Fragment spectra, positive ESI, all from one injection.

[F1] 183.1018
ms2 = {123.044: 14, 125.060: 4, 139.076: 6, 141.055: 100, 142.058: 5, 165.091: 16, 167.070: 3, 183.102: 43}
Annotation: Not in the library, but it fragments like 2-Methyl-5-(prop-1-en-2-yl)cyclohex-3-enone (C=C(C)C1C=CC(C)C(=O)C1) offset by +31.9898 = +O2. Formula C10H14O3, [M+H]+. Probably two more oxygens; the site is not known. Treat the relationship as a lead only. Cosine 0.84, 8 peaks. RT = 300 s.
Peak assignments: 123.044: C7H7O2+ (loss of C3H8O) | 125.060: C7H9O2+ (loss of C3H6O) | 139.076: C8H11O2+ (loss of C2H4O) | 141.055: C7H9O3+ (loss of C3H6) | 165.091: C10H13O2+ (loss of H2O) | 183.102: C10H15O3+ precursor

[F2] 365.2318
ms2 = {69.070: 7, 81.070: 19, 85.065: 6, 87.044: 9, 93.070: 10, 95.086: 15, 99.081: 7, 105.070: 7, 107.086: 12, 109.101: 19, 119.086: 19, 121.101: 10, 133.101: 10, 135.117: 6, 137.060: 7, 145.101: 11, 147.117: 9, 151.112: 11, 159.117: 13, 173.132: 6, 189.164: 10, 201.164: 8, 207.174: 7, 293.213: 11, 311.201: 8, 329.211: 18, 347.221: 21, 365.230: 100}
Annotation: C21H33O5+; most likely C21H32O5 as [M+H]+. No structure assigned. RT = 300 s.
Peak assignments: 69.070: C5H9+ | 81.070: C6H9+ | 85.065: C5H9O+ | 87.044: C4H7O2+ | 93.070: C7H9+ | 95.086: C7H11+ | 99.081: C6H11O+ | 105.070: C8H9+ | 107.086: C8H11+ | 109.101: C8H13+ | 119.086: C9H11+ | 135.117: C10H15+ | 137.060: C8H9O2+ | 145.101: C11H13+ | 147.117: C11H15+ | 151.112: C10H15O+ | 159.117: C12H15+ | 173.132: C13H17+ (loss of C8H16O5) | 189.164: C14H21+ (loss of C7H12O5) | 201.164: C15H21+ (loss of C6H12O5) | 207.174: C14H23O+ (loss of C7H10O4) | 311.201: C21H27O2+ (loss of 3 H2O) | 329.211: C21H29O3+ (loss of 2 H2O) | 347.221: C21H31O4+ (loss of H2O) | 365.230: C21H33O5+ precursor

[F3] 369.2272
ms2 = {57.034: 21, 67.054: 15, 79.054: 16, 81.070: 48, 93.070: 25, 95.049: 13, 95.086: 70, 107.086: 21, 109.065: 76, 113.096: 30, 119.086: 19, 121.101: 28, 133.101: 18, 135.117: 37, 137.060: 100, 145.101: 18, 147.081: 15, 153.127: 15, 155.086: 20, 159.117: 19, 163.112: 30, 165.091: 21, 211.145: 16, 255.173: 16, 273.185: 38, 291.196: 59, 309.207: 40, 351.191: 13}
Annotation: Ion formula C20H33O6+; adduct and structure open. RT = 300 s.
Peak assignments: 57.034: C3H5O+ | 67.054: C5H7+ | 79.054: C6H7+ | 81.070: C6H9+ | 93.070: C7H9+ | 95.049: C6H7O+ | 95.086: C7H11+ | 107.086: C8H11+ | 109.065: C7H9O+ | 113.096: C7H13O+ | 119.086: C9H11+ | 135.117: C10H15+ | 137.060: C8H9O2+ | 145.101: C11H13+ | 147.081: C10H11O+ | 153.127: C10H17O+ | 155.086: C12H11+ | 159.117: C12H15+ | 163.112: C11H15O+ | 165.091: C10H13O2+ | 273.185: C18H25O2+ (loss of C2H8O4) | 291.196: C18H27O3+ (loss of C2H6O3) | 309.207: C18H29O4+ (loss of C2H4O2)

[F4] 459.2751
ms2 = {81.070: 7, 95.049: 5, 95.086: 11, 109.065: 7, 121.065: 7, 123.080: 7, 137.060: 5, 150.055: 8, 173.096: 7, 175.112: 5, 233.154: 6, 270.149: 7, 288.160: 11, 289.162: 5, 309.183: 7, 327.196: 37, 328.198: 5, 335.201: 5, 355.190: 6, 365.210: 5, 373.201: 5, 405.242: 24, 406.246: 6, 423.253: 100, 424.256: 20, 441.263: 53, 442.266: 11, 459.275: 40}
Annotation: Ion formula C27H39O6+; adduct and structure open. RT = 304 s.
Peak assignments: 81.070: C6H9+ | 95.049: C6H7O+ | 95.086: C7H11+ | 109.065: C7H9O+ | 121.065: C8H9O+ | 123.080: C8H11O+ | 137.060: C8H9O2+ | 173.096: C12H13O+ | 175.112: C12H15O+ | 233.154: C15H21O2+ | 327.196: C21H27O3+ (loss of C6H12O3) | 355.190: C22H27O4+ (loss of C5H12O2) | 365.210: C24H29O3+ (loss of C3H10O3) | 373.201: C22H29O5+ (loss of C5H10O) | 405.242: C27H33O3+ (loss of 3 H2O) | 423.253: C27H35O4+ (loss of 2 H2O) | 441.263: C27H37O5+ (loss of H2O) | 459.275: C27H39O6+ precursor

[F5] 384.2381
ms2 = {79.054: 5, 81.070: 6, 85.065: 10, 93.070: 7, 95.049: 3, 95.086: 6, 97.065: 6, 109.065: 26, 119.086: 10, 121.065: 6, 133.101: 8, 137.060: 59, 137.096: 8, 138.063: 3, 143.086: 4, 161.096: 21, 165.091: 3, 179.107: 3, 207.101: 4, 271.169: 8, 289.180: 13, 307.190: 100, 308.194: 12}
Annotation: Ion formula C20H34NO6+; adduct and structure open. RT = 304 s.
Peak assignments: 79.054: C6H7+ | 81.070: C6H9+ | 85.065: C5H9O+ | 93.070: C7H9+ | 95.086: C7H11+ | 97.065: C6H9O+ | 109.065: C7H9O+ | 119.086: C9H11+ | 121.065: C8H9O+ | 137.060: C8H9O2+ | 137.096: C9H13O+ | 143.086: C11H11+ | 161.096: C11H13O+ | 207.101: C12H15O3+ (loss of C8H19NO3) | 271.169: C18H23O2+ (loss of C2H11NO4) | 289.180: C18H25O3+ (loss of C2H9NO3) | 307.190: C18H27O4+ (loss of C2H7NO2)

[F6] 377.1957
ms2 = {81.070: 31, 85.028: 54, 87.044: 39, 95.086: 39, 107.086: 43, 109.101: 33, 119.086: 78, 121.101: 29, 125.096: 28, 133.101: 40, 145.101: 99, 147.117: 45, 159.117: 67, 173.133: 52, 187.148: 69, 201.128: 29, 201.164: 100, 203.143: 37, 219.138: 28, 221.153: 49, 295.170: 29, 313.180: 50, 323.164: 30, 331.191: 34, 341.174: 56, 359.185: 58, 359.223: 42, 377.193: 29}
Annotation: C21H29O6+; most likely C21H28O6 as [M+H]+. No structure assigned. RT = 304 s.
Peak assignments: 81.070: C6H9+ | 85.028: C4H5O2+ | 87.044: C4H7O2+ | 95.086: C7H11+ | 107.086: C8H11+ | 109.101: C8H13+ | 119.086: C9H11+ | 125.096: C8H13O+ | 145.101: C11H13+ | 147.117: C11H15+ | 159.117: C12H15+ | 173.133: C13H17+ | 187.148: C14H19+ (loss of C7H10O6) | 201.128: C14H17O+ (loss of C7H12O5) | 201.164: C15H21+ (loss of C6H8O6) | 203.143: C14H19O+ (loss of C7H10O5) | 219.138: C14H19O2+ (loss of C7H10O4) | 221.153: C14H21O2+ (loss of C7H8O4) | 295.170: C20H23O2+ (loss of CH6O4) | 313.180: C20H25O3+ (loss of CH2O2 + H2O) | 323.164: C21H23O3+ (loss of 3 H2O) | 331.191: C20H27O4+ (loss of CH2O2) | 341.174: C21H25O4+ (loss of 2 H2O) | 359.185: C21H27O5+ (loss of H2O) | 377.193: C21H29O6+ precursor

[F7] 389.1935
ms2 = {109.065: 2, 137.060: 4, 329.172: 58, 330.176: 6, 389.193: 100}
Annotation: C20H30NaO6+; most likely C20H30O6 as [M+Na]+. No structure assigned. RT = 304 s.
Chance of each structure for C20H30O6 [M+Na]+: 19% CC=CC(CC1C(=O)C=CC1(O)CCCCCCCC(=O)O)OC(C)=O | 10% CCC1=C(COC(C)=O)C(=O)C(C)(C=C(C)C(OC(C)=O)C(C)CC)O1 | 71% other
Peak assignments: 137.060: C8H9O2+ | 329.172: C18H26NaO4+ (loss of C2H4O2) | 389.193: C20H30NaO6+ precursor

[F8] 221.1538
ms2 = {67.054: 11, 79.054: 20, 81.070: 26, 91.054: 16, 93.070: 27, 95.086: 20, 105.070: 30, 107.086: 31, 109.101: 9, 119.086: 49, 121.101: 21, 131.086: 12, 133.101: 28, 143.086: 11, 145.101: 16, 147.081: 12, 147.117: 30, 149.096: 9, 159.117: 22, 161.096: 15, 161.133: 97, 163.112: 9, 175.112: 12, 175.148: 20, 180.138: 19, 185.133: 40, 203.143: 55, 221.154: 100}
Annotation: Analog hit: Walleminone | C=C1CC(O)C(O)C(C)C(=O)CC2C1CC2(C)C | [M+H-H2O]+ | delta -14.0157 | -CH2. Ion formula C14H21O2+. Treat the relationship as a lead only. Co-elutes with F6, which gives this ion as a fragment: possibly formed in the source. RT = 304 s.
Peak assignments: 67.054: C5H7+ (loss of C9H14O2) | 79.054: C6H7+ (loss of C8H14O2) | 81.070: C6H9+ (loss of C8H12O2) | 91.054: C7H7+ (loss of C7H14O2) | 93.070: C7H9+ (loss of C7H12O2) | 95.086: C7H11+ (loss of C7H10O2) | 105.070: C8H9+ (loss of C6H12O2) | 107.086: C8H11+ (loss of C6H10O2) | 109.101: C8H13+ (loss of C6H8O2) | 119.086: C9H11+ (loss of C5H10O2) | 131.086: C10H11+ (loss of C4H10O2) | 143.086: C11H11+ (loss of C3H10O2) | 145.101: C11H13+ (loss of C3H8O2) | 147.081: C10H11O+ (loss of C4H10O) | 147.117: C11H15+ (loss of C3H6O2) | 149.096: C10H13O+ (loss of C4H8O) | 159.117: C12H15+ (loss of C2H6O2) | 161.096: C11H13O+ (loss of C3H8O) | 161.133: C12H17+ (loss of C2H4O2) | 163.112: C11H15O+ (loss of C3H6O) | 175.112: C12H15O+ (loss of C2H6O) | 175.148: C13H19+ (loss of CH2O2) | 185.133: C14H17+ (loss of 2 H2O) | 203.143: C14H19O+ (loss of H2O) | 221.154: C14H21O2+ precursor

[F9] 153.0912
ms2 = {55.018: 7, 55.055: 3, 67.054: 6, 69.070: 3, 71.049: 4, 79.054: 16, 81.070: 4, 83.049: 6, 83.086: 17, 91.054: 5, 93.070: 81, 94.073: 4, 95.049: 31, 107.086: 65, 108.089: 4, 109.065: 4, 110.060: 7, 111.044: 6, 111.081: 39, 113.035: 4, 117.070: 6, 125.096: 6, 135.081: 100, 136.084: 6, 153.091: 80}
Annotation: Ion formula C9H13O2+; adduct and structure open. RT = 305 s.
Peak assignments: 55.018: C3H3O+ (loss of C6H10O) | 67.054: C5H7+ (loss of C4H6O2) | 71.049: C4H7O+ (loss of C5H6O) | 79.054: C6H7+ (loss of C3H6O2) | 83.049: C5H7O+ (loss of C4H6O) | 83.086: C6H11+ (loss of C3H2O2) | 91.054: C7H7+ (loss of C2H6O2) | 93.070: C7H9+ (loss of C2H4O2) | 95.049: C6H7O+ (loss of C3H6O) | 107.086: C8H11+ (loss of CH2O2) | 109.065: C7H9O+ (loss of C2H4O) | 111.044: C6H7O2+ (loss of C3H6) | 111.081: C7H11O+ (loss of C2H2O) | 117.070: C9H9+ (loss of 2 H2O) | 125.096: C8H13O+ (loss of CO) | 135.081: C9H11O+ (loss of H2O) | 153.091: C9H13O2+ precursor

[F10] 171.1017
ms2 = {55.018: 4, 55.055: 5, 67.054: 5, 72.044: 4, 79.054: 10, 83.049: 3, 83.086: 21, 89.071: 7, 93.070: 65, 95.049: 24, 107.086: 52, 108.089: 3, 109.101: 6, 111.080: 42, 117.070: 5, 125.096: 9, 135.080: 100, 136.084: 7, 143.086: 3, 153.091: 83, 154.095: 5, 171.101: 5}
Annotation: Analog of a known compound (CC=CC(CC(=O)O)CC(=O)O); mass difference -1.9793, +CH2 -O. That gives C9H14O3 ([M+H]+). The scaffold is a hypothesis. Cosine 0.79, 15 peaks. RT = 305 s.
Peak assignments: 79.054: C6H7+ (loss of C3H8O3) | 83.049: C5H7O+ (loss of C4H8O2) | 83.086: C6H11+ (loss of C3H4O3) | 93.070: C7H9+ (loss of C2H6O3) | 95.049: C6H7O+ (loss of C3H8O2) | 107.086: C8H11+ (loss of CH2O2 + H2O) | 111.080: C7H11O+ (loss of C2H4O2) | 125.096: C8H13O+ (loss of CH2O2) | 135.080: C9H11O+ (loss of 2 H2O) | 153.091: C9H13O2+ (loss of H2O) | 171.101: C9H15O3+ precursor

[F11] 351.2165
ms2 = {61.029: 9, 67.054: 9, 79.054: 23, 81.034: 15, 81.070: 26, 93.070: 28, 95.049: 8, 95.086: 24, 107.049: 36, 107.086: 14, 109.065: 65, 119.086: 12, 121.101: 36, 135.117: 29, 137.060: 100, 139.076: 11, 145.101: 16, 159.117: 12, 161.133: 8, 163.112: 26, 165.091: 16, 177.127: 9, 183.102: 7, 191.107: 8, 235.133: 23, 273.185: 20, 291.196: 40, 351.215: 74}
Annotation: Ion formula C20H31O5+; adduct and structure open. RT = 305 s.
Peak assignments: 61.029: C2H5O2+ | 67.054: C5H7+ | 79.054: C6H7+ | 81.034: C5H5O+ | 81.070: C6H9+ | 93.070: C7H9+ | 95.049: C6H7O+ | 95.086: C7H11+ | 107.049: C7H7O+ | 107.086: C8H11+ | 109.065: C7H9O+ | 119.086: C9H11+ | 135.117: C10H15+ | 137.060: C8H9O2+ | 139.076: C8H11O2+ | 145.101: C11H13+ | 159.117: C12H15+ (loss of C8H16O5) | 161.133: C12H17+ (loss of C8H14O5) | 163.112: C11H15O+ (loss of C9H16O4) | 165.091: C10H13O2+ (loss of C10H18O3) | 177.127: C12H17O+ (loss of C8H14O4) | 183.102: C10H15O3+ (loss of C10H16O2) | 191.107: C12H15O2+ (loss of C8H16O3) | 235.133: C14H19O3+ (loss of C6H12O2) | 273.185: C18H25O2+ (loss of C2H6O3) | 291.196: C18H27O3+ (loss of C2H4O2) | 351.215: C20H31O5+ precursor

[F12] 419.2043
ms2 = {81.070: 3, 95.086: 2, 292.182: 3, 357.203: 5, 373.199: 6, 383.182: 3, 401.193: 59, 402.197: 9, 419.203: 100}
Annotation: C21H32NaO7+; most likely C21H32O7 as [M+Na]+. No structure assigned. RT = 305 s.
Peak assignments: 81.070: C6H9+ | 357.203: C20H30NaO4+ (loss of CH2O3) | 373.199: C20H30NaO5+ (loss of CH2O2) | 401.193: C21H30NaO6+ (loss of H2O) | 419.203: C21H32NaO7+ precursor

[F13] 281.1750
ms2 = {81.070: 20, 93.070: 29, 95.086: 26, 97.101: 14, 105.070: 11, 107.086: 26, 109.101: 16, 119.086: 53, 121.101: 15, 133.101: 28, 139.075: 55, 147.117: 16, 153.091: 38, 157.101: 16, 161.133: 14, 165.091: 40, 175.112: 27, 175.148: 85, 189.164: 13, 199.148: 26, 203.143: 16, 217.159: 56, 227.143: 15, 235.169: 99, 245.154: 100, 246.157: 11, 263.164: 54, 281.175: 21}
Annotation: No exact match. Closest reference: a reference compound, C=CC1(C)CC(O)C2(CCC3C(C)(C(=O)O)CCCC3(C)C2=O)C1 ([M+H]+ 335.2217), shifted by -54.0470 (-C4H6). So [M+H]+ of C16H24O4. The scaffold is a hypothesis. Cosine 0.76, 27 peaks. RT = 306 s.
Peak assignments: 81.070: C6H9+ | 93.070: C7H9+ (loss of C9H16O4) | 95.086: C7H11+ (loss of C9H14O4) | 105.070: C8H9+ (loss of C8H16O4) | 107.086: C8H11+ (loss of C8H14O4) | 109.101: C8H13+ (loss of C8H12O4) | 119.086: C9H11+ (loss of C7H14O4) | 139.075: C8H11O2+ (loss of C8H14O2) | 147.117: C11H15+ (loss of C5H10O4) | 153.091: C9H13O2+ (loss of C7H12O2) | 161.133: C12H17+ (loss of C4H8O4) | 165.091: C10H13O2+ (loss of C6H12O2) | 175.148: C13H19+ (loss of C3H6O4) | 189.164: C14H21+ (loss of C2H4O4) | 199.148: C15H19+ (loss of CH6O4) | 217.159: C15H21O+ (loss of CH2O2 + H2O) | 227.143: C16H19O+ (loss of 3 H2O) | 235.169: C15H23O2+ (loss of CH2O2) | 245.154: C16H21O2+ (loss of 2 H2O) | 263.164: C16H23O3+ (loss of H2O) | 281.175: C16H25O4+ precursor

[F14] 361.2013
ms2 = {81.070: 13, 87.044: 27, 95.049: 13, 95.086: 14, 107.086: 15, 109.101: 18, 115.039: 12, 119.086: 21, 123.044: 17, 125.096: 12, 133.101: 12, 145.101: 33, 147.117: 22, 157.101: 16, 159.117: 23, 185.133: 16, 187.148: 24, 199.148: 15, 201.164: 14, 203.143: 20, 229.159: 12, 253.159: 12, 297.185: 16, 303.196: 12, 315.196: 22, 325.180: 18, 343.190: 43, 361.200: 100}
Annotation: Ion formula C21H29O5+; adduct and structure open. RT = 306 s.
Peak assignments: 81.070: C6H9+ | 87.044: C4H7O2+ | 95.049: C6H7O+ | 95.086: C7H11+ | 107.086: C8H11+ | 109.101: C8H13+ | 115.039: C5H7O3+ | 119.086: C9H11+ | 123.044: C7H7O2+ | 125.096: C8H13O+ | 145.101: C11H13+ | 147.117: C11H15+ | 157.101: C12H13+ | 159.117: C12H15+ | 185.133: C14H17+ (loss of C7H12O5) | 187.148: C14H19+ (loss of C7H10O5) | 199.148: C15H19+ (loss of C6H10O5) | 201.164: C15H21+ (loss of C6H8O5) | 203.143: C14H19O+ (loss of C7H10O4) | 229.159: C16H21O+ (loss of C5H8O4) | 253.159: C18H21O+ (loss of C3H8O4) | 297.185: C20H25O2+ (loss of CH2O2 + H2O) | 303.196: C19H27O3+ (loss of C2H2O2) | 315.196: C20H27O3+ (loss of CH2O2) | 325.180: C21H25O3+ (loss of 2 H2O) | 343.190: C21H27O4+ (loss of H2O) | 361.200: C21H29O5+ precursor

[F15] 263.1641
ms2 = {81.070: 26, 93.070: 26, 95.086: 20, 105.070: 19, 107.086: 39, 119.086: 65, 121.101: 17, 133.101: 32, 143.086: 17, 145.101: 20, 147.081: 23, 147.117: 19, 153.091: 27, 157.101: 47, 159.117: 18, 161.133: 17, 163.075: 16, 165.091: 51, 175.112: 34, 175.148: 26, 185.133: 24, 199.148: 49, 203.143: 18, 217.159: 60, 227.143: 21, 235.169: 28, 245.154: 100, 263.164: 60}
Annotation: Ion formula C16H23O3+; adduct and structure open. May be an in-source fragment of F13. RT = 306 s.
Peak assignments: 81.070: C6H9+ (loss of C10H14O3) | 93.070: C7H9+ (loss of C9H14O3) | 95.086: C7H11+ (loss of C9H12O3) | 105.070: C8H9+ (loss of C8H14O3) | 107.086: C8H11+ (loss of C8H12O3) | 119.086: C9H11+ (loss of C7H12O3) | 143.086: C11H11+ (loss of C5H12O3) | 145.101: C11H13+ (loss of C5H10O3) | 147.081: C10H11O+ (loss of C6H12O2) | 147.117: C11H15+ (loss of C5H8O3) | 153.091: C9H13O2+ (loss of C7H10O) | 157.101: C12H13+ (loss of C4H10O3) | 159.117: C12H15+ (loss of C4H8O3) | 161.133: C12H17+ (loss of C4H6O3) | 163.075: C10H11O2+ (loss of C6H12O) | 165.091: C10H13O2+ (loss of C6H10O) | 175.112: C12H15O+ (loss of C4H8O2) | 175.148: C13H19+ (loss of C3H4O3) | 185.133: C14H17+ (loss of C2H6O3) | 199.148: C15H19+ (loss of CH2O2 + H2O) | 203.143: C14H19O+ (loss of C2H4O2) | 217.159: C15H21O+ (loss of CH2O2) | 227.143: C16H19O+ (loss of 2 H2O) | 235.169: C15H23O2+ (loss of CO) | 245.154: C16H21O2+ (loss of H2O) | 263.164: C16H23O3+ precursor

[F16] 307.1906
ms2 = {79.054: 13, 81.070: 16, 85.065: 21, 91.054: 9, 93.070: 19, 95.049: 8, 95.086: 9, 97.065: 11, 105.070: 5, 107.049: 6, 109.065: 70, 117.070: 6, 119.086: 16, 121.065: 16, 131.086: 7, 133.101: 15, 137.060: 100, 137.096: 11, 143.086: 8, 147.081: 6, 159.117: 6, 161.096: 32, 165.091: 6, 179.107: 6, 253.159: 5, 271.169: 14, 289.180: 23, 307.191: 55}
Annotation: Ion formula C18H27O4+; adduct and structure open. RT = 307 s.
Peak assignments: 79.054: C6H7+ | 81.070: C6H9+ | 85.065: C5H9O+ | 91.054: C7H7+ | 93.070: C7H9+ | 95.049: C6H7O+ | 95.086: C7H11+ | 97.065: C6H9O+ | 105.070: C8H9+ | 107.049: C7H7O+ | 109.065: C7H9O+ (loss of C11H18O3) | 117.070: C9H9+ (loss of C9H18O4) | 119.086: C9H11+ (loss of C9H16O4) | 121.065: C8H9O+ (loss of C10H18O3) | 131.086: C10H11+ (loss of C8H16O4) | 137.060: C8H9O2+ (loss of C10H18O2) | 137.096: C9H13O+ (loss of C9H14O3) | 143.086: C11H11+ (loss of C7H16O4) | 147.081: C10H11O+ (loss of C8H16O3) | 159.117: C12H15+ (loss of C6H12O4) | 161.096: C11H13O+ (loss of C7H14O3) | 165.091: C10H13O2+ (loss of C8H14O2) | 179.107: C11H15O2+ (loss of C7H12O2) | 253.159: C18H21O+ (loss of 3 H2O) | 271.169: C18H23O2+ (loss of 2 H2O) | 289.180: C18H25O3+ (loss of H2O) | 307.191: C18H27O4+ precursor

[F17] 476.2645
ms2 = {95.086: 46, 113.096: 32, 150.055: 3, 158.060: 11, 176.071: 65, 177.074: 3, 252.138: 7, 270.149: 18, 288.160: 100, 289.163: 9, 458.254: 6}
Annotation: C26H38NO7+; most likely C26H37NO7 as [M+H]+. No structure assigned. RT = 307 s.
Peak assignments: 95.086: C7H11+ | 113.096: C7H13O+ | 158.060: C10H8NO+ | 176.071: C10H10NO2+ | 252.138: C17H18NO+ | 270.149: C17H20NO2+ | 288.160: C17H22NO3+ (loss of C9H16O4) | 458.254: C26H36NO6+ (loss of H2O)

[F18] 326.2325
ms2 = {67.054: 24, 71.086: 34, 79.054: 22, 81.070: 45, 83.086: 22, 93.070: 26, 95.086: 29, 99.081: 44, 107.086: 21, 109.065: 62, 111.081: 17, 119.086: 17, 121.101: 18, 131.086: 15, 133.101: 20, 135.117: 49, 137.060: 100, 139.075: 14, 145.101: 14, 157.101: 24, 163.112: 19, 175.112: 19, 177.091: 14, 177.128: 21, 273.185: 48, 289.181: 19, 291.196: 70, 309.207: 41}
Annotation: C18H32NO4+; most likely C18H28O4 as [M+NH4]+. No structure assigned. RT = 309 s.
Peak assignments: 67.054: C5H7+ | 71.086: C5H11+ | 79.054: C6H7+ | 81.070: C6H9+ | 83.086: C6H11+ | 93.070: C7H9+ | 95.086: C7H11+ | 99.081: C6H11O+ | 107.086: C8H11+ | 109.065: C7H9O+ | 111.081: C7H11O+ | 119.086: C9H11+ | 131.086: C10H11+ (loss of C8H21NO4) | 135.117: C10H15+ (loss of C8H17NO4) | 137.060: C8H9O2+ (loss of C10H23NO2) | 139.075: C8H11O2+ (loss of C10H21NO2) | 145.101: C11H13+ (loss of C7H19NO4) | 157.101: C12H13+ (loss of C6H19NO4) | 163.112: C11H15O+ (loss of C7H17NO3) | 175.112: C12H15O+ (loss of C6H17NO3) | 177.091: C11H13O2+ (loss of C7H19NO2) | 177.128: C12H17O+ (loss of C6H15NO3) | 273.185: C18H25O2+ (loss of 2 H2O + NH3) | 291.196: C18H27O3+ (loss of H2O + NH3) | 309.207: C18H29O4+ (loss of NH3)

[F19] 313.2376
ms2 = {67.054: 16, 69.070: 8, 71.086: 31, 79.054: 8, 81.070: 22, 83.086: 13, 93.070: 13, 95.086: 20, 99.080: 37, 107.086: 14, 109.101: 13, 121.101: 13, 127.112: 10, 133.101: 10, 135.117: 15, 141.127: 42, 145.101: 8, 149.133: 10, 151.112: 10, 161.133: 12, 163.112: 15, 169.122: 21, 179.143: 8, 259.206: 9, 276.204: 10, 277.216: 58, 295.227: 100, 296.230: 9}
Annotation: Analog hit: FA 18:2;O | [M+H]+ | delta +15.9949 | +O. Ion C18H33O4+, neutral C18H32O4. The formula is firmer than the structure. RT = 310 s.
Peak assignments: 67.054: C5H7+ | 69.070: C5H9+ | 71.086: C5H11+ | 79.054: C6H7+ | 81.070: C6H9+ | 83.086: C6H11+ | 93.070: C7H9+ | 95.086: C7H11+ | 99.080: C6H11O+ | 107.086: C8H11+ | 109.101: C8H13+ | 127.112: C8H15O+ (loss of C10H18O3) | 135.117: C10H15+ (loss of C8H18O4) | 145.101: C11H13+ (loss of C7H20O4) | 149.133: C11H17+ (loss of C7H16O4) | 151.112: C10H15O+ (loss of C8H18O3) | 161.133: C12H17+ (loss of C6H16O4) | 163.112: C11H15O+ (loss of C7H18O3) | 169.122: C10H17O2+ (loss of C8H16O2) | 179.143: C12H19O+ (loss of C6H14O3) | 259.206: C18H27O+ (loss of 3 H2O) | 277.216: C18H29O2+ (loss of 2 H2O) | 295.227: C18H31O3+ (loss of H2O)

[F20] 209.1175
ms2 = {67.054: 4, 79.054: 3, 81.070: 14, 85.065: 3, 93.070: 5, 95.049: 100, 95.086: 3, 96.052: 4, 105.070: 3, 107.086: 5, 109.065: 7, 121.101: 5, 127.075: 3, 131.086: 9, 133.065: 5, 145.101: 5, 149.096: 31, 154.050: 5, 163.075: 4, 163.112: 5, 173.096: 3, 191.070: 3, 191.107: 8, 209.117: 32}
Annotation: Ion formula C12H17O3+; adduct and structure open. RT = 311 s.
Peak assignments: 67.054: C5H7+ (loss of C7H10O3) | 81.070: C6H9+ (loss of C6H8O3) | 93.070: C7H9+ (loss of C5H8O3) | 95.049: C6H7O+ (loss of C6H10O2) | 107.086: C8H11+ (loss of C4H6O3) | 109.065: C7H9O+ (loss of C5H8O2) | 131.086: C10H11+ (loss of C2H6O3) | 133.065: C9H9O+ (loss of C3H8O2) | 145.101: C11H13+ (loss of CH2O2 + H2O) | 149.096: C10H13O+ (loss of C2H4O2) | 163.112: C11H15O+ (loss of CH2O2) | 191.107: C12H15O2+ (loss of H2O) | 209.117: C12H17O3+ precursor

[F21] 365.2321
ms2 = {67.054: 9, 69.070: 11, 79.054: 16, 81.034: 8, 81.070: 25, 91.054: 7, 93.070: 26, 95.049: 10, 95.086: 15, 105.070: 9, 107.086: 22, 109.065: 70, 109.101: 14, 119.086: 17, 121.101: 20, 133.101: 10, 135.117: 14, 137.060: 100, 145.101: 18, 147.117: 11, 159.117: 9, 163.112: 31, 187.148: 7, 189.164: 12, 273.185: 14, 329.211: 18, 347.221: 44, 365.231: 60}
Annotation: Tentative composition C21H33O5+. RT = 313 s.
Peak assignments: 67.054: C5H7+ | 69.070: C5H9+ | 79.054: C6H7+ | 81.034: C5H5O+ | 81.070: C6H9+ | 91.054: C7H7+ | 93.070: C7H9+ | 95.049: C6H7O+ | 95.086: C7H11+ | 105.070: C8H9+ | 107.086: C8H11+ | 109.065: C7H9O+ | 109.101: C8H13+ | 119.086: C9H11+ | 135.117: C10H15+ | 137.060: C8H9O2+ | 145.101: C11H13+ | 147.117: C11H15+ | 159.117: C12H15+ | 163.112: C11H15O+ | 187.148: C14H19+ (loss of C7H14O5) | 189.164: C14H21+ (loss of C7H12O5) | 273.185: C18H25O2+ (loss of C3H8O3) | 329.211: C21H29O3+ (loss of 2 H2O) | 347.221: C21H31O4+ (loss of H2O) | 365.231: C21H33O5+ precursor

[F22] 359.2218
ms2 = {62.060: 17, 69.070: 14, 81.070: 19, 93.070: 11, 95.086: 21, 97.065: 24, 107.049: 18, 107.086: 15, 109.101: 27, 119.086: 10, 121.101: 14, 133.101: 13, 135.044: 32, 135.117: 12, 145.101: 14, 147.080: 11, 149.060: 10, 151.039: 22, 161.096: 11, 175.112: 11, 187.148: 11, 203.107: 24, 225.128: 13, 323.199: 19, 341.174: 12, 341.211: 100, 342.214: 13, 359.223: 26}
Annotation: Ion formula C22H31O4+; adduct and structure open. RT = 313 s.
Peak assignments: 69.070: C5H9+ | 81.070: C6H9+ | 93.070: C7H9+ | 95.086: C7H11+ | 97.065: C6H9O+ | 107.049: C7H7O+ | 107.086: C8H11+ | 109.101: C8H13+ | 119.086: C9H11+ | 135.044: C8H7O2+ | 135.117: C10H15+ | 145.101: C11H13+ | 147.080: C10H11O+ | 149.060: C9H9O2+ | 151.039: C8H7O3+ | 161.096: C11H13O+ (loss of C11H18O3) | 175.112: C12H15O+ (loss of C10H16O3) | 187.148: C14H19+ (loss of C8H12O4) | 203.107: C13H15O2+ (loss of C9H16O2) | 225.128: C16H17O+ (loss of C6H14O3) | 341.211: C22H29O3+ (loss of H2O) | 359.223: C22H31O4+ precursor

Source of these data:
Source: Alternaria
MS platform: Q Exactive
Method: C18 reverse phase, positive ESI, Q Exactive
Time: 3 weeks
Material: fungal culture extract
Extract: ethyl acetate
Project: Chemical and Genetic Fungal Diversity
